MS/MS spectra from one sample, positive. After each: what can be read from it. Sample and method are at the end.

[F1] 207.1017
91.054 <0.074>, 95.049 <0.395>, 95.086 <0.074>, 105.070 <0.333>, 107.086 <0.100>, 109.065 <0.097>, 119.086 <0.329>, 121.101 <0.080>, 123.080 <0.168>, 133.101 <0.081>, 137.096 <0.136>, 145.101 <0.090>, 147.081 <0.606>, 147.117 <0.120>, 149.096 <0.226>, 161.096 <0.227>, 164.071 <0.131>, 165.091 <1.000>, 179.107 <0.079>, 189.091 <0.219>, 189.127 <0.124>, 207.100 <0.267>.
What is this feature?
The ion is C12H15O3+. It comes off at 4.3 min.
Peaks: 91.054 C7H7+ | 95.049 C6H7O+ | 95.086 C7H11+ | 105.070 C8H9+ | 107.086 C8H11+ | 109.065 C7H9O+ | 119.086 C9H11+ | 121.101 C9H13+ | 123.080 C8H11O+ | 133.101 C10H13+ | 137.096 C9H13O+ | 145.101 C11H13+ | 147.081 C10H11O+ | 149.096 C10H13O+ | 161.096 C11H13O+ | 165.091 C10H13O2+ | 179.107 C11H15O2+ | 189.091 C12H13O2+ | 207.100 C12H15O3+ precursor

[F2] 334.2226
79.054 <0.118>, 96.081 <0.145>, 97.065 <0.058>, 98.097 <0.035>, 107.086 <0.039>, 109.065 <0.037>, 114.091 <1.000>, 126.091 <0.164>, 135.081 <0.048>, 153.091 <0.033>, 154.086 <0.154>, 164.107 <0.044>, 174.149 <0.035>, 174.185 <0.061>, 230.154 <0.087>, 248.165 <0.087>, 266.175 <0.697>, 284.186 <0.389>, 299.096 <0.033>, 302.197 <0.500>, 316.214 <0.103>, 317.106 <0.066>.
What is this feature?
C16H32NO6+; most likely C16H31NO6 as [M+H]+. No structure assigned. It comes off at 4.4 min.
Peaks: 79.054 C6H7+ | 96.081 C6H10N+ | 97.065 C6H9O+ | 114.091 C6H12NO+ | 126.091 C7H12NO+ | 135.081 C9H11O+ | 154.086 C8H12NO2+ | 164.107 C10H14NO+ | 174.185 C10H24NO+ | 230.154 C15H20NO+ | 248.165 C15H22NO2+ | 266.175 C15H24NO3+ | 284.186 C15H26NO4+ | 302.197 C15H28NO5+

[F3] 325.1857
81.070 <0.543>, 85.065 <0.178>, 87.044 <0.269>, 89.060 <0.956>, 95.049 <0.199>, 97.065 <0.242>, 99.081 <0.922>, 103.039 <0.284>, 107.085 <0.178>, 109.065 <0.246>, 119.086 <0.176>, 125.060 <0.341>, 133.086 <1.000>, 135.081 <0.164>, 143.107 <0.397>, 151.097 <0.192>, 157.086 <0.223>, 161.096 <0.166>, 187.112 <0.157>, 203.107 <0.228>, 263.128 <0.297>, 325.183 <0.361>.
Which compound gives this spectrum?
C14H29O8+; most likely C14H28O8 as [M+H]+. No structure assigned. It comes off at 4.4 min.
Peaks: 81.070 C6H9+ | 85.065 C5H9O+ | 87.044 C4H7O2+ | 89.060 C4H9O2+ | 95.049 C6H7O+ | 97.065 C6H9O+ | 99.081 C6H11O+ | 103.039 C4H7O3+ | 107.085 C8H11+ | 109.065 C7H9O+ | 119.086 C9H11+ | 125.060 C7H9O2+ | 133.086 C6H13O3+ | 135.081 C9H11O+ | 143.107 C8H15O2+ | 151.097 C6H15O4+ | 157.086 C8H13O3+ | 161.096 C11H13O+ | 325.183 C14H29O8+ precursor

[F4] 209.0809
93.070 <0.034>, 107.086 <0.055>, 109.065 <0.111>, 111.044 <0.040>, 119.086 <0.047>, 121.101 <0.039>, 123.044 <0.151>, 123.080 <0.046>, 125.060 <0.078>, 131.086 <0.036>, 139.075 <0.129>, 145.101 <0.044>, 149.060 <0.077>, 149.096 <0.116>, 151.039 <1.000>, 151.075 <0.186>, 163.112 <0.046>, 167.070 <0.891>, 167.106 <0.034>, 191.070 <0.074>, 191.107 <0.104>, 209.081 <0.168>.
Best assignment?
The ion is C11H13O4+. It comes off at 4.5 min.
Peaks: 107.086 C8H11+ | 109.065 C7H9O+ | 119.086 C9H11+ | 123.044 C7H7O2+ | 123.080 C8H11O+ | 125.060 C7H9O2+ | 139.075 C8H11O2+ | 149.060 C9H9O2+ | 151.039 C8H7O3+ | 151.075 C9H11O2+ | 167.070 C9H11O3+ | 191.070 C11H11O3+ | 209.081 C11H13O4+ precursor

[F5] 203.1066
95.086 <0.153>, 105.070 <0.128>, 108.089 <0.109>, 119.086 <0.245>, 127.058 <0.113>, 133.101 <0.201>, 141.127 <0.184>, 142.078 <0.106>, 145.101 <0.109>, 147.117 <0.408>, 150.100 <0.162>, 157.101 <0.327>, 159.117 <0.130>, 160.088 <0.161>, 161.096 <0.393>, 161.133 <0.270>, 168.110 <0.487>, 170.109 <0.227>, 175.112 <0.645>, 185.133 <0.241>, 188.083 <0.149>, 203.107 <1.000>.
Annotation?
The ion is C13H15O2+. It comes off at 4.5 min.
Peaks: 95.086 C7H11+ | 105.070 C8H9+ | 119.086 C9H11+ | 133.101 C10H13+ | 142.078 C11H10+• | 145.101 C11H13+ | 147.117 C11H15+ | 157.101 C12H13+ | 159.117 C12H15+ | 160.088 C11H12O+• | 161.096 C11H13O+ | 175.112 C12H15O+ | 188.083 C12H12O2+• | 203.107 C13H15O2+ precursor

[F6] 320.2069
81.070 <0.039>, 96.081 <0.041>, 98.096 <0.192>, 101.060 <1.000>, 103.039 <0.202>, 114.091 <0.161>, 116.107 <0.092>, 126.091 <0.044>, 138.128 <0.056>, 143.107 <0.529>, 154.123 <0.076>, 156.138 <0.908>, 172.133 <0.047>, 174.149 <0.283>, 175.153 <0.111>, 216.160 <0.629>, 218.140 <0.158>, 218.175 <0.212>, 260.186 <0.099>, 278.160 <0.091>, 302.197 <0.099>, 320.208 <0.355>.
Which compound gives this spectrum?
The ion is C15H30NO6+. Class: Carboxylic acids and derivatives. It comes off at 4.5 min.
Peaks: 96.081 C6H10N+ | 98.096 C6H12N+ | 101.060 C5H9O2+ | 103.039 C4H7O3+ | 114.091 C6H12NO+ | 116.107 C6H14NO+ | 126.091 C7H12NO+ | 138.128 C9H16N+ | 143.107 C8H15O2+ | 154.123 C9H16NO+ | 156.138 C9H18NO+ | 172.133 C9H18NO2+ | 174.149 C9H20NO2+ | 216.160 C11H22NO3+ | 218.140 C10H20NO4+ | 218.175 C11H24NO3+ | 260.186 C13H26NO4+ | 278.160 C12H24NO6+ | 320.208 C15H30NO6+ precursor

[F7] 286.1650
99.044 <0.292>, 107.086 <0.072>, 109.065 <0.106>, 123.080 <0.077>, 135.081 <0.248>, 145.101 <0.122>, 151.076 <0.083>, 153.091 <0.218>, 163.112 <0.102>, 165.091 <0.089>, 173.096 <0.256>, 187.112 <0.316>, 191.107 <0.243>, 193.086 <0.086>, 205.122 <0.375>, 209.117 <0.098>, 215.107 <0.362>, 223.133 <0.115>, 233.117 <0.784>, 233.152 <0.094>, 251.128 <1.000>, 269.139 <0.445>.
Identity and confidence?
The ion is C14H24NO5+. It comes off at 4.5 min.
Peaks: 99.044 C5H7O2+ | 107.086 C8H11+ | 109.065 C7H9O+ | 123.080 C8H11O+ | 135.081 C9H11O+ | 145.101 C11H13+ | 151.076 C9H11O2+ | 153.091 C9H13O2+ | 163.112 C11H15O+ | 165.091 C10H13O2+ | 173.096 C12H13O+ | 187.112 C13H15O+ | 191.107 C12H15O2+ | 193.086 C11H13O3+ | 205.122 C13H17O2+ | 209.117 C12H17O3+ | 215.107 C14H15O2+ | 223.133 C13H19O3+ | 233.117 C14H17O3+ | 251.128 C14H19O4+ | 269.139 C14H21O5+

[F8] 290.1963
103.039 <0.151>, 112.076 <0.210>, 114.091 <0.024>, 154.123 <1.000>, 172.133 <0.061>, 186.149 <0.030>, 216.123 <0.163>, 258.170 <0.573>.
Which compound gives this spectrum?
Best ion formula, uncertain: C14H28NO5+. It comes off at 4.5 min.
Peaks: 103.039 C4H7O3+ | 112.076 C6H10NO+ | 154.123 C9H16NO+ | 172.133 C9H18NO2+ | 216.123 C10H18NO4+ | 258.170 C13H24NO4+

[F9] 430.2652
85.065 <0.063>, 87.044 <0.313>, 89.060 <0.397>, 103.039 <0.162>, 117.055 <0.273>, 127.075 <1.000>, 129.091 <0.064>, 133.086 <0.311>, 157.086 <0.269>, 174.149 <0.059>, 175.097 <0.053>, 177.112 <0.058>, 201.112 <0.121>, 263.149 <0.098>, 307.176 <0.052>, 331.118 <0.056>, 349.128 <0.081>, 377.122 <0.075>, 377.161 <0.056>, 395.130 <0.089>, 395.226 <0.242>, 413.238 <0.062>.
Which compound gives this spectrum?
C18H40NO10+; most likely C18H36O10 as [M+NH4]+. No structure assigned. It comes off at 4.5 min.
Peaks: 85.065 C5H9O+ | 87.044 C4H7O2+ | 89.060 C4H9O2+ | 103.039 C4H7O3+ | 117.055 C5H9O3+ | 127.075 C7H11O2+ | 129.091 C7H13O2+ | 133.086 C6H13O3+ | 157.086 C8H13O3+ | 174.149 C9H20NO2+ | 175.097 C8H15O4+ | 177.112 C8H17O4+ | 201.112 C10H17O4+ | 413.238 C18H37O10+

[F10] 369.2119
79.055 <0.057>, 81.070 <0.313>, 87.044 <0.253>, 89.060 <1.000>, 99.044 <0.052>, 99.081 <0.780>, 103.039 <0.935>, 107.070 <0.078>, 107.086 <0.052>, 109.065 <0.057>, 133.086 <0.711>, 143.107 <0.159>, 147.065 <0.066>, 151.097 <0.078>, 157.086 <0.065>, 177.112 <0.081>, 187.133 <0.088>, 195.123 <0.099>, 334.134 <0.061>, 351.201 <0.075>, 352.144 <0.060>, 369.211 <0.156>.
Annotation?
C16H33O9+; most likely C16H32O9 as [M+H]+. No structure assigned. It comes off at 4.6 min.
Peaks: 79.055 C6H7+ | 81.070 C6H9+ | 87.044 C4H7O2+ | 89.060 C4H9O2+ | 99.044 C5H7O2+ | 99.081 C6H11O+ | 103.039 C4H7O3+ | 107.070 C4H11O3+ | 107.086 C8H11+ | 109.065 C7H9O+ | 133.086 C6H13O3+ | 143.107 C8H15O2+ | 147.065 C6H11O4+ | 151.097 C6H15O4+ | 157.086 C8H13O3+ | 177.112 C8H17O4+ | 187.133 C10H19O3+ | 195.123 C8H19O5+ | 351.201 C16H31O8+ | 369.211 C16H33O9+ precursor

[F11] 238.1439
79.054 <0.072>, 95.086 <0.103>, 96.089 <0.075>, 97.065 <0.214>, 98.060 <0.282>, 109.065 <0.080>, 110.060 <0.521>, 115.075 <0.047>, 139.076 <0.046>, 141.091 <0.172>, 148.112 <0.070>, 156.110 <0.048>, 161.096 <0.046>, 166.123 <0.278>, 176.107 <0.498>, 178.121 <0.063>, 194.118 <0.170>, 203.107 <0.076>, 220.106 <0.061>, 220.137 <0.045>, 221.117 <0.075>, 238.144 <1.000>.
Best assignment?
The ion is C13H20NO3+. It comes off at 4.8 min.
Peaks: 79.054 C6H7+ | 95.086 C7H11+ | 97.065 C6H9O+ | 98.060 C5H8NO+ | 109.065 C7H9O+ | 110.060 C6H8NO+ | 115.075 C6H11O2+ | 139.076 C8H11O2+ | 141.091 C8H13O2+ | 148.112 C10H14N+ | 161.096 C11H13O+ | 166.123 C10H16NO+ | 176.107 C11H14NO+ | 194.118 C11H16NO2+ | 203.107 C13H15O2+ | 221.117 C13H17O3+ | 238.144 C13H20NO3+ precursor

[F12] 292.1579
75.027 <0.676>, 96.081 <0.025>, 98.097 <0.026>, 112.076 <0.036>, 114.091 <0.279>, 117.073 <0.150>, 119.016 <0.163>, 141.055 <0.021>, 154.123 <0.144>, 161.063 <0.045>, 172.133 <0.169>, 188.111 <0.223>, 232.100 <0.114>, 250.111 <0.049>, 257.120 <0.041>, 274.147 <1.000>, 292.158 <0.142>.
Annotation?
Best ion formula, uncertain: C13H26NO4S+. It comes off at 4.9 min.
Peaks: 75.027 C3H7S+ | 114.091 C6H12NO+ | 117.073 C6H13S+ | 119.016 C4H7O2S+ | 154.123 C9H16NO+ | 161.063 C7H13O2S+ | 172.133 C9H18NO2+ | 188.111 C9H18NOS+ | 232.100 C10H18NO3S+ | 250.111 C10H20NO4S+ | 274.147 C13H24NO3S+ | 292.158 C13H26NO4S+ precursor

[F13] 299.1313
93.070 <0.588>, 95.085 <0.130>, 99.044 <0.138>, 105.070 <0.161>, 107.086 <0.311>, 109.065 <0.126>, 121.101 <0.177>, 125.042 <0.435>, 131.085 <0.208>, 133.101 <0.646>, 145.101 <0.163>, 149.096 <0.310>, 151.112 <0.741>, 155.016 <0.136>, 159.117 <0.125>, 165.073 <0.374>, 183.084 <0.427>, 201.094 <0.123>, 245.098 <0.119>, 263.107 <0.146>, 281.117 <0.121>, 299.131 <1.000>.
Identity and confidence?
The ion is C15H23O4S+. It comes off at 4.9 min.
Peaks: 93.070 C7H9+ | 95.085 C7H11+ | 99.044 C5H7O2+ | 105.070 C8H9+ | 107.086 C8H11+ | 109.065 C7H9O+ | 121.101 C9H13+ | 125.042 C7H9S+ | 131.085 C10H11+ | 133.101 C10H13+ | 145.101 C11H13+ | 149.096 C10H13O+ | 151.112 C10H15O+ | 155.016 C7H7O2S+ | 159.117 C12H15+ | 165.073 C10H13S+ | 183.084 C10H15OS+ | 201.094 C10H17O2S+ | 299.131 C15H23O4S+ precursor

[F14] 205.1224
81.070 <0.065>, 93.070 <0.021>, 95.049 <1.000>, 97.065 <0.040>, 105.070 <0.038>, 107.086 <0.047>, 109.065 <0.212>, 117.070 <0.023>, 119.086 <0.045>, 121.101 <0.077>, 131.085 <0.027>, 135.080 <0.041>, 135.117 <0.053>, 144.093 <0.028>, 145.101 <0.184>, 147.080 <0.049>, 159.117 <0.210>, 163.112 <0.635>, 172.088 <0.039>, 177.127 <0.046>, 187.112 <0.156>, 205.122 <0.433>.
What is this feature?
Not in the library, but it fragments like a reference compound (C=CCc1cc(OC)c(O)cc1C) offset by +26.0157 = +C2H2. So [M+H]+ of C13H16O2. Likely change: C2H2 more (two carbons and a double bond). The formula is firmer than the structure. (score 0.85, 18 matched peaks). It comes off at 4.9 min.
Peaks: 81.070 C6H9+ | 93.070 C7H9+ | 95.049 C6H7O+ | 105.070 C8H9+ | 107.086 C8H11+ | 109.065 C7H9O+ | 117.070 C9H9+ | 119.086 C9H11+ | 121.101 C9H13+ | 131.085 C10H11+ | 135.080 C9H11O+ | 135.117 C10H15+ | 145.101 C11H13+ | 147.080 C10H11O+ | 159.117 C12H15+ | 163.112 C11H15O+ | 177.127 C12H17O+ | 187.112 C13H15O+ | 205.122 C13H17O2+ precursor

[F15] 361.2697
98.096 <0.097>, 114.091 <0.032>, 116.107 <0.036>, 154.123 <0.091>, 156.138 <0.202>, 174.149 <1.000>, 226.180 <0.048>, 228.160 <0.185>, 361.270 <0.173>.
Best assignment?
C18H37N2O5+; most likely C18H36N2O5 as [M+H]+. No structure assigned. It comes off at 4.9 min.
Peaks: 98.096 C6H12N+ | 154.123 C9H16NO+ | 156.138 C9H18NO+ | 174.149 C9H20NO2+ | 226.180 C13H24NO2+ | 228.160 C12H22NO3+ | 361.270 C18H37N2O5+ precursor

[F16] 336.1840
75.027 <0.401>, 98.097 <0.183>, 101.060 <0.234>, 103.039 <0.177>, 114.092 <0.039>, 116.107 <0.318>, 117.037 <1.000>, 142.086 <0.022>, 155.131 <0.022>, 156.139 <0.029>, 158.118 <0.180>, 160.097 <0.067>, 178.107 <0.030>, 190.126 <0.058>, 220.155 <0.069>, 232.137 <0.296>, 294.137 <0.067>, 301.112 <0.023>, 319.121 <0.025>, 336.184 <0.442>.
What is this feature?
Best ion formula, uncertain: C15H30NO5S+. It comes off at 5.0 min.
Peaks: 75.027 C3H7S+ | 98.097 C6H12N+ | 101.060 C5H9O2+ | 103.039 C4H7O3+ | 116.107 C6H14NO+ | 117.037 C5H9OS+ | 158.118 C8H16NO2+ | 160.097 C7H14NO3+ | 190.126 C9H20NOS+ | 220.155 C10H22NO4+ | 232.137 C11H22NO2S+ | 294.137 C12H24NO5S+ | 336.184 C15H30NO5S+ precursor

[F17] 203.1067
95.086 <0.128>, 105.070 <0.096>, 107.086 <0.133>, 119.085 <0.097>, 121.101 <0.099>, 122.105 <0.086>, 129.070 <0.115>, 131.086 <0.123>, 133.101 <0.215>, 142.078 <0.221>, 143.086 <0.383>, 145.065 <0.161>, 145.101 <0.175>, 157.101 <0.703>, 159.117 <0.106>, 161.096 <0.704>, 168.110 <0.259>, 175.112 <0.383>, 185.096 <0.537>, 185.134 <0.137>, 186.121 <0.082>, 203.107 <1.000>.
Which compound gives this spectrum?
The ion is C13H15O2+. It comes off at 5.1 min.
Peaks: 95.086 C7H11+ | 105.070 C8H9+ | 107.086 C8H11+ | 119.085 C9H11+ | 121.101 C9H13+ | 129.070 C10H9+ | 131.086 C10H11+ | 133.101 C10H13+ | 142.078 C11H10+• | 143.086 C11H11+ | 145.065 C10H9O+ | 145.101 C11H13+ | 157.101 C12H13+ | 159.117 C12H15+ | 161.096 C11H13O+ | 175.112 C12H15O+ | 185.096 C13H13O+ | 203.107 C13H15O2+ precursor

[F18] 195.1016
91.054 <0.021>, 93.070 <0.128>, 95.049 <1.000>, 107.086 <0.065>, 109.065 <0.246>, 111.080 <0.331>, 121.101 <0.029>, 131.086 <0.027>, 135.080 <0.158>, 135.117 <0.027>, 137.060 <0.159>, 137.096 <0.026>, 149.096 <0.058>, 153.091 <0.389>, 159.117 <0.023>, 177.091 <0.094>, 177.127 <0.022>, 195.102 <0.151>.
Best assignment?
The ion is C11H15O3+. It comes off at 5.2 min.
Peaks: 93.070 C7H9+ | 95.049 C6H7O+ | 107.086 C8H11+ | 109.065 C7H9O+ | 111.080 C7H11O+ | 135.080 C9H11O+ | 137.060 C8H9O2+ | 149.096 C10H13O+ | 153.091 C9H13O2+ | 177.091 C11H13O2+ | 195.102 C11H15O3+ precursor

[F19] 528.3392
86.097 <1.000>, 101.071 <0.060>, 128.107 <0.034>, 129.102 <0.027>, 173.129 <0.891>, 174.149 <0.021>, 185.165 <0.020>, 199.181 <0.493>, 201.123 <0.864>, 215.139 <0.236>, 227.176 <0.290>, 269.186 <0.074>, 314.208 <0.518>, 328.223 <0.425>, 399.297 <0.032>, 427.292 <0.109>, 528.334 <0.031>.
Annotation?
C25H46N5O7+; most likely C25H45N5O7 as [M+H]+. No structure assigned. Class: Carboxylic acids and derivatives. It comes off at 5.2 min.
Peaks: 86.097 C5H12N+ | 101.071 C4H9N2O+ | 173.129 C8H17N2O2+ | 199.181 C11H23N2O+ | 201.123 C9H17N2O3+ | 215.139 C10H19N2O3+ | 227.176 C12H23N2O2+ | 269.186 C14H25N2O3+ | 314.208 C15H28N3O4+ | 328.223 C16H30N3O4+ | 427.292 C21H39N4O5+ | 528.334 C25H46N5O7+ precursor

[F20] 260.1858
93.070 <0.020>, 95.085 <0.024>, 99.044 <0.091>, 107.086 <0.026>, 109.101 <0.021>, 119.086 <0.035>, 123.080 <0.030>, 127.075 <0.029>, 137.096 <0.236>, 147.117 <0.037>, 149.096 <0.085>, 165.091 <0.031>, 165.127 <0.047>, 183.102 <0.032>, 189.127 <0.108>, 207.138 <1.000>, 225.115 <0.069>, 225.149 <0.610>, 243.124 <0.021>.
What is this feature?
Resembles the [M+NH4]+ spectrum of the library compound (CC(C)(O)C1CC=C(CCO)C(O)C1, m/z 218.1751); the precursor differs by +C2H2O. That gives C13H22O4 ([M+NH4]+). The scaffold is a hypothesis. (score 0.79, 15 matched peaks). It comes off at 5.3 min.
Peaks: 93.070 C7H9+ | 95.085 C7H11+ | 107.086 C8H11+ | 119.086 C9H11+ | 123.080 C8H11O+ | 137.096 C9H13O+ | 147.117 C11H15+ | 149.096 C10H13O+ | 165.091 C10H13O2+ | 165.127 C11H17O+ | 189.127 C13H17O+ | 207.138 C13H19O2+ | 225.149 C13H21O3+

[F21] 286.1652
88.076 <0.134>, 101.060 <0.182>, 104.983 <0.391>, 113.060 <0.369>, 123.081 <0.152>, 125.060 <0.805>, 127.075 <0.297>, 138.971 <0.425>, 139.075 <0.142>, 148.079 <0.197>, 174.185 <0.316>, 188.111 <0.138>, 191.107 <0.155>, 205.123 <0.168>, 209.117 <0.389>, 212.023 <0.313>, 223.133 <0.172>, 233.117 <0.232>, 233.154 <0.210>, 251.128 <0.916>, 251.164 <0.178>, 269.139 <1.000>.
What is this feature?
C14H24NO5+; most likely C14H20O5 as [M+NH4]+. No structure assigned. It comes off at 5.4 min.
Structure candidates for C14H20O5 [M+NH4]+, most likely first: CC1(C2CCC(C3(C)CCC(=O)O3)O2)CCC(=O)O1, p=0.47 | none of these, p=0.53
Peaks: 101.060 C5H9O2+ | 104.983 C2HO5+ | 113.060 C6H9O2+ | 123.081 C8H11O+ | 125.060 C7H9O2+ | 127.075 C7H11O2+ | 139.075 C8H11O2+ | 191.107 C12H15O2+ | 205.123 C13H17O2+ | 209.117 C12H17O3+ | 223.133 C13H19O3+ | 233.117 C14H17O3+ | 251.128 C14H19O4+ | 269.139 C14H21O5+

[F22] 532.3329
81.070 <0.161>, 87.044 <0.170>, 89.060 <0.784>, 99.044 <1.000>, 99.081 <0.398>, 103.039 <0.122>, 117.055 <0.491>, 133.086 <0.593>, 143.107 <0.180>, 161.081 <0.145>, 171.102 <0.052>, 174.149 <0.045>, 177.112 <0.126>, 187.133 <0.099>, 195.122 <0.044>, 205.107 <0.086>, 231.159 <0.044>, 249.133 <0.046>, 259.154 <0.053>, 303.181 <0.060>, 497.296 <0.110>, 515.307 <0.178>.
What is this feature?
C23H50NO12+; most likely C23H46O12 as [M+NH4]+. No structure assigned. It comes off at 5.5 min.
Peaks: 81.070 C6H9+ | 87.044 C4H7O2+ | 89.060 C4H9O2+ | 99.044 C5H7O2+ | 99.081 C6H11O+ | 103.039 C4H7O3+ | 117.055 C5H9O3+ | 133.086 C6H13O3+ | 143.107 C8H15O2+ | 161.081 C7H13O4+ | 171.102 C9H15O3+ | 174.149 C9H20NO2+ | 177.112 C8H17O4+ | 187.133 C10H19O3+ | 195.122 C8H19O5+ | 205.107 C9H17O5+ | 231.159 C12H23O4+ | 249.133 C11H21O6+ | 259.154 C13H23O5+ | 497.296 C23H45O11+ | 515.307 C23H47O12+

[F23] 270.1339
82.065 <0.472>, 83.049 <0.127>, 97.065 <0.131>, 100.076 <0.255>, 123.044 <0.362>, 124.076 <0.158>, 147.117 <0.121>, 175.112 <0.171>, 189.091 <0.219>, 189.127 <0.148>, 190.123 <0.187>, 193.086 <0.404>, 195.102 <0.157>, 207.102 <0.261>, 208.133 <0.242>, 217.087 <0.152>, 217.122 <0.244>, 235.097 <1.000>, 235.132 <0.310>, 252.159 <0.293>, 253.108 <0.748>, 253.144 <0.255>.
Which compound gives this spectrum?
The ion is C13H20NO5+. It comes off at 5.6 min.
Peaks: 83.049 C5H7O+ | 97.065 C6H9O+ | 123.044 C7H7O2+ | 147.117 C11H15+ | 175.112 C12H15O+ | 189.091 C12H13O2+ | 190.123 C12H16NO+ | 193.086 C11H13O3+ | 195.102 C11H15O3+ | 207.102 C12H15O3+ | 208.133 C12H18NO2+ | 217.087 C13H13O3+ | 235.097 C13H15O4+ | 253.108 C13H17O5+

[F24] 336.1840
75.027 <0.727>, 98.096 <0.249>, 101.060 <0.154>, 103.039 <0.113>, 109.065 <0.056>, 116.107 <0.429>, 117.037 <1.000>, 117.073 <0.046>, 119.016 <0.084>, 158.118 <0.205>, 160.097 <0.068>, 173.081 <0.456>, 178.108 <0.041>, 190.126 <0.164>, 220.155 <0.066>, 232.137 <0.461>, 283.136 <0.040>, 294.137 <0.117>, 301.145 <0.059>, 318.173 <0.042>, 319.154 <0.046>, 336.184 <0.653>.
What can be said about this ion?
Best ion formula, uncertain: C15H30NO5S+. It comes off at 5.6 min.
Peaks: 75.027 C3H7S+ | 98.096 C6H12N+ | 101.060 C5H9O2+ | 103.039 C4H7O3+ | 109.065 C7H9O+ | 116.107 C6H14NO+ | 117.037 C5H9OS+ | 117.073 C6H13S+ | 119.016 C4H7O2S+ | 158.118 C8H16NO2+ | 160.097 C7H14NO3+ | 173.081 C8H13O4+ | 178.108 C7H16NO4+ | 190.126 C9H20NOS+ | 220.155 C10H22NO4+ | 232.137 C11H22NO2S+ | 283.136 C15H23O3S+ | 294.137 C12H24NO5S+ | 318.173 C15H28NO4S+ | 336.184 C15H30NO5S+ precursor

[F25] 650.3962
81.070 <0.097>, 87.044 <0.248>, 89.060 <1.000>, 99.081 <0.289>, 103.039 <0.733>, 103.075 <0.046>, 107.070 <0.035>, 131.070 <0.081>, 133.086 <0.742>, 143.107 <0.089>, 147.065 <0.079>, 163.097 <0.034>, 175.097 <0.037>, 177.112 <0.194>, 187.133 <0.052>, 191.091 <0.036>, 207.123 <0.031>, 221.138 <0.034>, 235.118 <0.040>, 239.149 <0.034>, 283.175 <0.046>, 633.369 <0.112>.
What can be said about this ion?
C28H60NO15+; most likely C28H56O15 as [M+NH4]+. No structure assigned. It comes off at 5.7 min.
Peaks: 81.070 C6H9+ | 87.044 C4H7O2+ | 89.060 C4H9O2+ | 99.081 C6H11O+ | 103.039 C4H7O3+ | 103.075 C5H11O2+ | 131.070 C6H11O3+ | 133.086 C6H13O3+ | 143.107 C8H15O2+ | 147.065 C6H11O4+ | 177.112 C8H17O4+ | 187.133 C10H19O3+ | 235.118 C10H19O6+ | 283.175 C12H27O7+ | 633.369 C28H57O15+

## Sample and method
Source given for the study: environmental samples
MS platform: Q Exactive
Study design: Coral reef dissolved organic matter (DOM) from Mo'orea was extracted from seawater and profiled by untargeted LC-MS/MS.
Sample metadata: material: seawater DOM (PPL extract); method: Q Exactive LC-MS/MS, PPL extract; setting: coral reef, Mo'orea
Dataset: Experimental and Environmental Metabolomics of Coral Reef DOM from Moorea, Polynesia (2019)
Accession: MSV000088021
